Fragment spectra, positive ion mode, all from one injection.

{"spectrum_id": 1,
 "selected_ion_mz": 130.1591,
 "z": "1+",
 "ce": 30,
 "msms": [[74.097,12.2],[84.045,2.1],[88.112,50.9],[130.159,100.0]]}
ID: Ion formula C8H20N+; adduct and structure open. Likely class: Organonitrogen compounds. tR 1 s.
Peak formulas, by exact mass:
- 130.159 = C8H20N+ (precursor)
- 88.112 = C5H14N+
- 74.097 = C4H12N+

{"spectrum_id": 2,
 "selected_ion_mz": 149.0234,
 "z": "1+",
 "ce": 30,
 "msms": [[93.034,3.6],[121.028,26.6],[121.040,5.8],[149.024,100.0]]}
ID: Ion formula C8H5O3+; adduct and structure open. tR 1 s.
Peak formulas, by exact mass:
- 149.024 = C8H5O3+ (precursor)
- 121.028 = C7H5O2+
- 93.034 = C6H5O+

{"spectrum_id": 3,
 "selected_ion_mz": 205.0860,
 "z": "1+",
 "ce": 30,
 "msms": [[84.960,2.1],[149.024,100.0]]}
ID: Ion formula C12H13O3+; adduct and structure open. tR 13 s.
Peak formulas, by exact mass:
- 149.024 = C8H5O3+
Possible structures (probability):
- 4-acetyl-2-prop-2-enoxybenzaldehyde, C=CCOc1cc(C(C)=O)ccc1C=O as [M+H]+: 0.07
- Monobutyl phthalate, CCCCOC(=O)c1ccccc1C(=O)O as [M+H-H2O]+: 0.03
- something else: 0.90

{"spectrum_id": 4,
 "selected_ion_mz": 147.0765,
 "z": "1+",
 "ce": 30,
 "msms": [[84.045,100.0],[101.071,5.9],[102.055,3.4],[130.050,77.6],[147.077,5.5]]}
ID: Glutamine, NC(=O)CCC(N)C(=O)O; C5H10N2O3, [M+H]+. No standard was run. Likely class: Carboxylic acids and derivatives. tR 23 s.
Peak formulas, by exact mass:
- 147.077 = C5H11N2O3+ (precursor)
- 130.050 = C5H8NO3+
- 101.071 = C4H9N2O+
- 84.045 = C4H6NO+
Possible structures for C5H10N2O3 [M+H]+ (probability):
- Glutamine, NC(=O)CCC(N)C(=O)O: 0.91
- something else: 0.09

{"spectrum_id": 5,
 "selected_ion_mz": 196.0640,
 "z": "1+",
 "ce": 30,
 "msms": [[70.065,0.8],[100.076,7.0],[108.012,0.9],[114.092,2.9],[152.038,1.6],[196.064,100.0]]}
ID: Neutral formula C6H13NO4S ([M+H]+); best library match MES, SMILES O=S(=O)(O)CCN1CCOCC1. Compound class: Organoheterocyclic compounds / Oxazinanes. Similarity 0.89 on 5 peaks. tR 23 s.
Peak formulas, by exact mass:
- 196.064 = C6H14NO4S+ (precursor)
- 152.038 = C4H10NO3S+
- 114.092 = C6H12NO+ (*CCN1CCOCC1)
- 108.012 = C2H6NO2S+
- 100.076 = C5H10NO+ methylene-morpholinium
- 70.065 = C4H8N+

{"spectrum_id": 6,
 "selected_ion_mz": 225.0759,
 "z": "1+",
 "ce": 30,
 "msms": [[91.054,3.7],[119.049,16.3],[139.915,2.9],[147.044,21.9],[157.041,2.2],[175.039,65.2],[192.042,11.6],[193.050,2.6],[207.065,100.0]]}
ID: C11H12O5, seen as [M+H]+. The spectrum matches Sinapic acid, C(=CC(=O)O)c1cc(OC)c(O)c(OC)c1 (MSI level 2). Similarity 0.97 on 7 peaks. tR 24 s.
Peak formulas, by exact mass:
- 207.065 = C11H11O4+
- 192.042 = C10H8O4+•
- 175.039 = C10H7O3+
- 147.044 = C9H7O2+ coumaroyl acylium
- 119.049 = C8H7O+
- 91.054 = C7H7+ benzyl/tropylium

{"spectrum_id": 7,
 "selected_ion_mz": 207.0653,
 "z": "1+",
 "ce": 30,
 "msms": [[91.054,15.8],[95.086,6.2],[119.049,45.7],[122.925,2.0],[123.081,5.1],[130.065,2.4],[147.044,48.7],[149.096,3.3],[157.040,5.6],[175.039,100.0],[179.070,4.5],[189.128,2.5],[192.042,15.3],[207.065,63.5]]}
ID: Ion formula C11H11O4+; adduct and structure open. Likely class: Cinnamic acids and derivatives. tR 24 s.
Peak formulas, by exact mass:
- 207.065 = C11H11O4+ (precursor)
- 192.042 = C10H8O4+•
- 179.070 = C10H11O3+
- 175.039 = C10H7O3+
- 147.044 = C9H7O2+
- 123.081 = C8H11O+
- 119.049 = C8H7O+
- 91.054 = C7H7+

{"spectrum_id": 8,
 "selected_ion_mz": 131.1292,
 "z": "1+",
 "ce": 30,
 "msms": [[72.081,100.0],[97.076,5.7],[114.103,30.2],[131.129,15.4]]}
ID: Agmatine, N=C(N)NCCCCN; C5H14N4, [M+H]+. No standard was run. Likely class: Organonitrogen compounds. tR 24 s.
Peak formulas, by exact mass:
- 131.129 = C5H15N4+ (precursor)
- 114.103 = C5H12N3+
- 72.081 = C4H10N+ (*CCCCN)
Possible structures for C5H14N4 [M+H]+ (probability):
- Agmatine, N=C(N)NCCCCN: 0.93
- something else: 0.07

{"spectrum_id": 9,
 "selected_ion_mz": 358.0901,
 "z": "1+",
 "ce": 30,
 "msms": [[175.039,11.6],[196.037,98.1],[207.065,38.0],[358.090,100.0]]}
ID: Ion formula C16H17NNaO7+; adduct and structure open. Another ion of the same compound would help confirm this. tR 24 s.
Peak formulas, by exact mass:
- 358.090 = C16H17NNaO7+ (precursor)
- 207.065 = C11H11O4+
- 196.037 = C10H7NNaO2+
- 175.039 = C10H7O3+

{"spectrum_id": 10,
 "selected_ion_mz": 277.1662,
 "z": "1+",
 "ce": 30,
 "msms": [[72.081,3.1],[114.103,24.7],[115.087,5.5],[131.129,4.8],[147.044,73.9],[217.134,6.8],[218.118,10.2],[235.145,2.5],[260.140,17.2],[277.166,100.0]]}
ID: Level 3: C14H20N4O2 | [M+H]+ | Coumaroyl agmatine or isomer | NC(N)=NCCCCNC(=O)C=Cc1ccc(O)cc1. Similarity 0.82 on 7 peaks. tR 24 s.
Peak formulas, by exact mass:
- 277.166 = C14H21N4O2+ (precursor)
- 260.140 = C14H18N3O2+
- 235.145 = C13H19N2O2+
- 218.118 = C13H16NO2+
- 217.134 = C13H17N2O+
- 147.044 = C9H7O2+
- 131.129 = C5H15N4+
- 115.087 = C5H11N2O+
- 114.103 = C5H12N3+
- 72.081 = C4H10N+

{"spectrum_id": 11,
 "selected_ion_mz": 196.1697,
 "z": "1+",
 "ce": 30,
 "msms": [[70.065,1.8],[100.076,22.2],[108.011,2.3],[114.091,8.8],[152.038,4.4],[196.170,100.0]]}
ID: Ion formula C12H22NO+; adduct and structure open. tR 24 s.
Peak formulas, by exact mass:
- 196.170 = C12H22NO+ (precursor)
- 114.091 = C6H12NO+
- 100.076 = C5H10NO+
- 70.065 = C4H8N+

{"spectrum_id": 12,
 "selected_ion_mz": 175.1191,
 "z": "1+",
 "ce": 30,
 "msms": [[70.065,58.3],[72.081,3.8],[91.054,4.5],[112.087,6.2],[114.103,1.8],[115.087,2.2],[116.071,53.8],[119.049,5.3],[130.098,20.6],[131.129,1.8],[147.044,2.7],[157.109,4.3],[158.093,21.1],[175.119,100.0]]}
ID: Level 2: Arginine | C6H14N4O2 | [M+H]+ | NC(N)=NCCCC(N)C(=O)O. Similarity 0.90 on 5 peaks. tR 25 s.
Peak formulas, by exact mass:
- 175.119 = C6H15N4O2+ (precursor)
- 158.093 = C6H12N3O2+
- 130.098 = C5H12N3O+
- 116.071 = C5H10NO2+ (*CCCC(N)C(=O)O)
- 112.087 = C5H10N3+
- 70.065 = C4H8N+

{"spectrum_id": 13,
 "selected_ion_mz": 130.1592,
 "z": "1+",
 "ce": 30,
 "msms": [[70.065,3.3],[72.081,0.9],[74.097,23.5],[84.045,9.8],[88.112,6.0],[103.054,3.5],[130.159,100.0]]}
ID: Ion formula C8H20N+; adduct and structure open. Likely class: Organonitrogen compounds. Possibly formed in the source. tR 26 s.
Peak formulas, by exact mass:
- 130.159 = C8H20N+ (precursor)
- 88.112 = C5H14N+
- 74.097 = C4H12N+

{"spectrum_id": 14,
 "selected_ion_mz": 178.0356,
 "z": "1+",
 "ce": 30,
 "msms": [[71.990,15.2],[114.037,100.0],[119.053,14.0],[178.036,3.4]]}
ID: Ion formula C6H12NOS2+; adduct and structure open. Likely class: Sulfoxides. Possibly formed in the source. tR 27 s.
Peak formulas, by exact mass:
- 178.036 = C6H12NOS2+ (precursor)
- 119.053 = C5H11OS+
- 114.037 = C5H8NS+
- 71.990 = C2H2NS+

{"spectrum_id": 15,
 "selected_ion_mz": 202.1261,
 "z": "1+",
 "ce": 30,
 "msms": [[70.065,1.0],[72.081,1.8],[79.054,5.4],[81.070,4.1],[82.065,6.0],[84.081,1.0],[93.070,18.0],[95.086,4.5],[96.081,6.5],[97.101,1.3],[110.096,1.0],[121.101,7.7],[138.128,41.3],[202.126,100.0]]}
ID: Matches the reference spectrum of 9-methanesulfinylnonanenitrile. Formula C10H19NOS, ion [M+H]+, structure CS(=O)CCCCCCCCC#N. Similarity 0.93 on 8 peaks. tR 27 s.
Peak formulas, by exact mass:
- 202.126 = C10H20NOS+ (precursor)
- 138.128 = C9H16N+ (*CCCCCCCCC#N)
- 121.101 = C9H13+
- 96.081 = C6H10N+ (*CCCCCC#N)
- 95.086 = C7H11+
- 93.070 = C7H9+
- 82.065 = C5H8N+ (*CCCCC#N)
- 81.070 = C6H9+
- 79.054 = C6H7+

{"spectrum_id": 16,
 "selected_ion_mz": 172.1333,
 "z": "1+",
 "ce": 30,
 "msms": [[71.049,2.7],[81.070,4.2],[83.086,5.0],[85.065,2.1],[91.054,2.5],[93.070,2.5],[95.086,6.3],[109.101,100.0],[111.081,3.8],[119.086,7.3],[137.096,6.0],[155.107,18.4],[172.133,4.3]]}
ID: Ion C9H18NO2+, likely [M+NH4]+ of C9H14O2; structure open. tR 27 s.
Peak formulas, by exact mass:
- 172.133 = C9H18NO2+ (precursor)
- 155.107 = C9H15O2+
- 137.096 = C9H13O+
- 119.086 = C9H11+
- 109.101 = C8H13+
- 95.086 = C7H11+
- 83.086 = C6H11+
- 81.070 = C6H9+

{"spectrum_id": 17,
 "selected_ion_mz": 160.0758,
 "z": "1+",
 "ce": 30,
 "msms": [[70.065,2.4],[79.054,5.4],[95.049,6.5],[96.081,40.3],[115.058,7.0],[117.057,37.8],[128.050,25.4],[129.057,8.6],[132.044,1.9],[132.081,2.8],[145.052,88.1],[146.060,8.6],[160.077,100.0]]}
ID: Ion formula C10H10NO+; adduct and structure open. Possibly formed in the source. tR 27 s.
Peak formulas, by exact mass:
- 160.077 = C10H10NO+ (precursor)
- 146.060 = C9H8NO+
- 145.052 = C9H7NO+•
- 128.050 = C9H6N+
- 117.057 = C8H7N+•
- 95.049 = C6H7O+
- 79.054 = C6H7+

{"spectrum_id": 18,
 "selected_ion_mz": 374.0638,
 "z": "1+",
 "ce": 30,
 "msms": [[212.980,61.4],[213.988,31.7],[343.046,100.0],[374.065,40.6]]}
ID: Ion formula C16H17KNO7+; adduct and structure open. Another ion of the same compound would help confirm this. tR 28 s.
Peak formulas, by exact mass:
- 374.065 = C16H17KNO7+ (precursor)
- 343.046 = C15H14KNO6+•
- 212.980 = C6H6KO6+

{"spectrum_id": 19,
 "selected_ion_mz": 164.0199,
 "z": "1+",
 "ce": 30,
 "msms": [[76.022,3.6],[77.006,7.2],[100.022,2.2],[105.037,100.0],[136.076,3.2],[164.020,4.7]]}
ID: Ion formula C5H10NOS2+; adduct and structure open. Likely class: Sulfoxides. tR 28 s.
Peak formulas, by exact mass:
- 164.020 = C5H10NOS2+ (precursor)
- 105.037 = C4H9OS+
- 77.006 = C2H5OS+

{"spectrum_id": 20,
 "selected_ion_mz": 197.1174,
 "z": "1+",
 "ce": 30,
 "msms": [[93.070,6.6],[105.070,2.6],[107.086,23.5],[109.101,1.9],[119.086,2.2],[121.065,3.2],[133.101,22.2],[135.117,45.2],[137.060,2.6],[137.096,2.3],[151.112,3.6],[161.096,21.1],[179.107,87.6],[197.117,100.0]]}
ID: Level 2: Loliolide | C11H16O3 | [M+H]+ | CC1(C)CC(O)CC2(C)OC(=O)C=C12. Belongs to Benzofurans. tR 28 s.
Peak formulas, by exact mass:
- 197.117 = C11H17O3+ (precursor)
- 179.107 = C11H15O2+
- 161.096 = C11H13O+
- 151.112 = C10H15O+
- 137.096 = C9H13O+
- 137.060 = C8H9O2+
- 135.117 = C10H15+
- 133.101 = C10H13+
- 121.065 = C8H9O+
- 119.086 = C9H11+
- 109.101 = C8H13+
- 107.086 = C8H11+
- 105.070 = C8H9+
- 93.070 = C7H9+

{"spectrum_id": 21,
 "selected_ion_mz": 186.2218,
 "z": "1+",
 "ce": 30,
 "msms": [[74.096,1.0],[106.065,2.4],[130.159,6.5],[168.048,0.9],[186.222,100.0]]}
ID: Ion formula C12H28N+; adduct and structure open. Likely class: Organonitrogen compounds. tR 29 s.
Peak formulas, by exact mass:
- 186.222 = C12H28N+ (precursor)
- 130.159 = C8H20N+
- 74.096 = C4H12N+

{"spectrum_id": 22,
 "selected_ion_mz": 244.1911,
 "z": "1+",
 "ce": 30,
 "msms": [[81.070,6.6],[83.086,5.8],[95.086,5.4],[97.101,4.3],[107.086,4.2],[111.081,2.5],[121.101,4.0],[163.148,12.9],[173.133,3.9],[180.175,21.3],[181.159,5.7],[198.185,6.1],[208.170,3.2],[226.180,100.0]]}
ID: Ion C13H26NO3+, likely [M+H]+ of C13H25NO3; structure open. Likely class: Fatty Acyls. tR 30 s.
Peak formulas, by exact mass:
- 226.180 = C13H24NO2+
- 198.185 = C12H24NO+
- 181.159 = C12H21O+
- 180.175 = C12H22N+
- 163.148 = C12H19+
- 121.101 = C9H13+
- 107.086 = C8H11+
- 97.101 = C7H13+
- 95.086 = C7H11+
- 83.086 = C6H11+
- 81.070 = C6H9+
Possible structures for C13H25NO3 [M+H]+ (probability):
- 13-amino-13-oxotridecanoic acid, NC(=O)CCCCCCCCCCCC(=O)O (in silico): 0.21
- something else: 0.79

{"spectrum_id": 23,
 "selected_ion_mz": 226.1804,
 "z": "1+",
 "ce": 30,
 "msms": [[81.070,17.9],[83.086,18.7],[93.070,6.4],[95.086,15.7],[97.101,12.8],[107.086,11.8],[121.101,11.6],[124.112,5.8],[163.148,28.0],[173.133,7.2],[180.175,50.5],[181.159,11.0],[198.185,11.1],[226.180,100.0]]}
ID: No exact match. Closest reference: Brassylic acid, O=C(O)CCCCCCCCCCCC(=O)O ([M+H-H2O]+ 227.1642), shifted by -0.9840 (+HN -O). Ion formula C13H24NO2+. The scaffold is a hypothesis. May be an in-source fragment of scan 22. tR 30 s.
Peak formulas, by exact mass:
- 226.180 = C13H24NO2+ (precursor)
- 181.159 = C12H21O+
- 180.175 = C12H22N+
- 173.133 = C13H17+
- 163.148 = C12H19+
- 124.112 = C8H14N+
- 121.101 = C9H13+
- 107.086 = C8H11+
- 97.101 = C7H13+
- 95.086 = C7H11+
- 93.070 = C7H9+
- 83.086 = C6H11+
- 81.070 = C6H9+

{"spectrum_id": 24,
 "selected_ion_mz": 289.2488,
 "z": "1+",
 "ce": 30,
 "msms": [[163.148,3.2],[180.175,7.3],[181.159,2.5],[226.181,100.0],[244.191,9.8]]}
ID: Tentative composition C15H33N2O3+. tR 31 s.
Peak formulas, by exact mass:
- 244.191 = C13H26NO3+
- 226.181 = C13H24NO2+
- 180.175 = C12H22N+

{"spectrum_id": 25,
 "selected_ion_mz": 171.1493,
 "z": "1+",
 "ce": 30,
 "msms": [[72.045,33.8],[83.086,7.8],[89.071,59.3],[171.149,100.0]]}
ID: Ion C9H19N2O+, likely [M+H]+ of C9H18N2O; structure open. tR 31 s.
Peak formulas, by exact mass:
- 171.149 = C9H19N2O+ (precursor)
- 89.071 = C3H9N2O+
- 83.086 = C6H11+
- 72.045 = C3H6NO+
Possible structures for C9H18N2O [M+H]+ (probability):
- 3-Cyclohexyl-1,1-dimethylurea, CN(C)C(=O)NC1CCCCC1: 0.28
- something else: 0.72

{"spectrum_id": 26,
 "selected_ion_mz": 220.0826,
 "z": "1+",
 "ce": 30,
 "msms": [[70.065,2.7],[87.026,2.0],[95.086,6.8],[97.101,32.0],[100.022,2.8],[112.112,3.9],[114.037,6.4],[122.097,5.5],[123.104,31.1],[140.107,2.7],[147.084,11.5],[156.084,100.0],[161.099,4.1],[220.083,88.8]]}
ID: Tentative: 7-Methylsulfinylheptyl isothiocyanate (C9H17NOS2, [M+H]+), S=C=NCCCCCCCS(C)=O, or a close isomer. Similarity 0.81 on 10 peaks. tR 32 s.
Peak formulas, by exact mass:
- 220.083 = C9H18NOS2+ (precursor)
- 156.084 = C8H14NS+
- 147.084 = C7H15OS+
- 122.097 = C8H12N+
- 114.037 = C5H8NS+
- 112.112 = C7H14N+
- 100.022 = C4H6NS+
- 97.101 = C7H13+
- 95.086 = C7H11+

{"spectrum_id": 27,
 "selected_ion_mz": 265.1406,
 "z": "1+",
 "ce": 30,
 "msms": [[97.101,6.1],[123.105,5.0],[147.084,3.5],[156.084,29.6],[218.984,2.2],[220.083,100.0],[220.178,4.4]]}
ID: Tentative composition C11H25N2OS2+. Another ion of the same compound would help confirm this. tR 32 s.
Peak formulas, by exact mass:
- 220.083 = C9H18NOS2+
- 156.084 = C8H14NS+
- 97.101 = C7H13+

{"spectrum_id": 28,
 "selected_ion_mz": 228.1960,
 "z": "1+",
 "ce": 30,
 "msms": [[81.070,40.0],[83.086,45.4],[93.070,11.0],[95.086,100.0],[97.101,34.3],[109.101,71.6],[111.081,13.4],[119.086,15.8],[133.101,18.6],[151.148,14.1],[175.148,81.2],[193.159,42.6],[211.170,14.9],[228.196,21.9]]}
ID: Ion formula C13H26NO2+; adduct and structure open. Likely class: Fatty Acyls. tR 34 s.
Peak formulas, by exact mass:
- 228.196 = C13H26NO2+ (precursor)
- 211.170 = C13H23O2+
- 193.159 = C13H21O+
- 175.148 = C13H19+
- 151.148 = C11H19+
- 133.101 = C10H13+
- 119.086 = C9H11+
- 111.081 = C7H11O+
- 109.101 = C8H13+
- 97.101 = C7H13+
- 95.086 = C7H11+
- 93.070 = C7H9+
- 83.086 = C6H11+
- 81.070 = C6H9+

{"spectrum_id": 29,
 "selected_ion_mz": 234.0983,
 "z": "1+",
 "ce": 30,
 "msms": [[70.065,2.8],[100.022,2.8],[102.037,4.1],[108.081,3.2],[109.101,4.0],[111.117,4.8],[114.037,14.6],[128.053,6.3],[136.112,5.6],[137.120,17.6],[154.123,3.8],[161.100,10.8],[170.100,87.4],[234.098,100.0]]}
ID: [M+H]+ of C10H19NOS2. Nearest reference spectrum 1-isothiocyanato-8-methanesulfinyloctane, CS(=O)CCCCCCCCN=C=S; the fit is partial, so an isomer is as likely. Compound class: Sulfoxides. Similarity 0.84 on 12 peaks. tR 34 s.
Peak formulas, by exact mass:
- 234.098 = C10H20NOS2+ (precursor)
- 170.100 = C9H16NS+
- 161.100 = C8H17OS+
- 136.112 = C9H14N+
- 128.053 = C6H10NS+
- 114.037 = C5H8NS+

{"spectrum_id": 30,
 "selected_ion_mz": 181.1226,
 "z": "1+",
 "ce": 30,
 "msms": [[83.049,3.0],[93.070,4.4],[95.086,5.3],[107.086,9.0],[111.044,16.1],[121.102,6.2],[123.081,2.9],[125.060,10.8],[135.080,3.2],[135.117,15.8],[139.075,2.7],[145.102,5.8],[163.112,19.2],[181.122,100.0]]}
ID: Ion formula C11H17O2+; adduct and structure open. tR 36 s.
Peak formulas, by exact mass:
- 181.122 = C11H17O2+ (precursor)
- 163.112 = C11H15O+
- 145.102 = C11H13+
- 139.075 = C8H11O2+
- 135.117 = C10H15+
- 135.080 = C9H11O+
- 125.060 = C7H9O2+
- 123.081 = C8H11O+
- 121.102 = C9H13+
- 111.044 = C6H7O2+
- 107.086 = C8H11+
- 95.086 = C7H11+
- 93.070 = C7H9+
- 83.049 = C5H7O+

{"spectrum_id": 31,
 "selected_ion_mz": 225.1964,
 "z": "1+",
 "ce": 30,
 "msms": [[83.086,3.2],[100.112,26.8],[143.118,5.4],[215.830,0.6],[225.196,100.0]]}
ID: Dicyclohexylurea, O=C(NC1CCCCC1)NC1CCCCC1; C13H24N2O, [M+H]+. No standard was run. Likely class: Organic carbonic acids and derivatives. tR 39 s.
Peak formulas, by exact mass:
- 225.196 = C13H25N2O+ (precursor)
- 143.118 = C7H15N2O+ (*NC(=O)NC1CCCCC1)
- 100.112 = C6H14N+ (*NC1CCCCC1)
- 83.086 = C6H11+ (*C1CCCCC1)
Possible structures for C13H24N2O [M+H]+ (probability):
- Dicyclohexylurea, O=C(NC1CCCCC1)NC1CCCCC1: 0.98
- something else: 0.02

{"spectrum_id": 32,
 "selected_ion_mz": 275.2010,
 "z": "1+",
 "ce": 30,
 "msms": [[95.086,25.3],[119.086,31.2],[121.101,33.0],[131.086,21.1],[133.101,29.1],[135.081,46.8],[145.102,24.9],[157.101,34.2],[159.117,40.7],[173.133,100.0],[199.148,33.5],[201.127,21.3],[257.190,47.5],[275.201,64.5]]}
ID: Ion formula C18H27O2+; adduct and structure open. Likely class: Prenol lipids. tR 39 s.
Peak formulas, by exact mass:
- 275.201 = C18H27O2+ (precursor)
- 257.190 = C18H25O+
- 201.127 = C14H17O+
- 199.148 = C15H19+
- 173.133 = C13H17+
- 159.117 = C12H15+
- 157.101 = C12H13+
- 145.102 = C11H13+
- 135.081 = C9H11O+
- 133.101 = C10H13+
- 131.086 = C10H11+
- 121.101 = C9H13+
- 119.086 = C9H11+
- 95.086 = C7H11+

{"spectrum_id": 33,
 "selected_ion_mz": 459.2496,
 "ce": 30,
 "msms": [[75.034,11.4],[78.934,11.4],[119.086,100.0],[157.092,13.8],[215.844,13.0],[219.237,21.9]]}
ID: Not annotated. tR 42 s.

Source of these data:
Organism or sample type: Arabidopsis thaliana
Acquired on: Thermo Q Exactive HF hybrid Orbitrap
Sample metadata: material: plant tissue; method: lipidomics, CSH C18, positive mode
Study: Arabidopsis Nit1 knockout metabolomics
